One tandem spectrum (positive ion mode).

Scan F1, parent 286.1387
268.1308: 17; 267.1340: 20; 244.1288: 36; 240.1340: 125 C11H18N3O3+ loss of CH2O2; 215.1389: 20; 211.1075: 999 C10H15N2O3+ loss of C2H5NO2; 201.1234: 24; 198.1233: 26; 195.1129: 16; 183.1488: 28; 183.1125: 41 C9H15N2O2+ loss of C3H5NO3; 181.0969: 50 C9H13N2O2+ loss of C3H7NO3; 172.0715: 110 C6H10N3O3+ loss of C6H10O2; 169.0971: 368 C8H13N2O2+ loss of C4H7NO3; 166.0861: 17; 165.0910: 17; 155.1180: 17; 155.0815: 39; 155.0451: 42 C6H7N2O3+ loss of C6H13NO2; 154.0612: 66 C6H8N3O2+ loss of C6H12O3; 143.1178: 20; 141.1021: 236 C7H13N2O+ loss of C5H7NO4; 130.0864: 18; 129.1020: 18; 127.0866: 67 C6H11N2O+ loss of C6H9NO4; 127.0502: 107 C5H7N2O2+ loss of C7H13NO3; 116.0707: 47 C5H10NO2+ loss of C7H10N2O3; 113.1075: 16; 113.0346: 44 C4H5N2O2+ loss of C8H15NO3; 86.0964: 186 C5H12N+; 85.0396: 27; 84.0808: 67 C5H10N+; 72.0808: 55 C4H10N+; 70.0652: 113 C4H8N+; 70.0289: 23; 69.0700: 26
ID: Ion C12H20N3O5+, likely [M+H]+ of C12H19N3O5; structure open. Estimated probability 0.82. Observed at 2.7 min.
Structure candidates for C12H19N3O5 [M+H]+, most likely first: CC(C)CC1NC(=O)C(CC(=O)NCC(=O)O)NC1=O (in silico): 0.14 | other: 0.86

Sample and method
Species: Ursus arctos
Acquired on: Q Exactive
Study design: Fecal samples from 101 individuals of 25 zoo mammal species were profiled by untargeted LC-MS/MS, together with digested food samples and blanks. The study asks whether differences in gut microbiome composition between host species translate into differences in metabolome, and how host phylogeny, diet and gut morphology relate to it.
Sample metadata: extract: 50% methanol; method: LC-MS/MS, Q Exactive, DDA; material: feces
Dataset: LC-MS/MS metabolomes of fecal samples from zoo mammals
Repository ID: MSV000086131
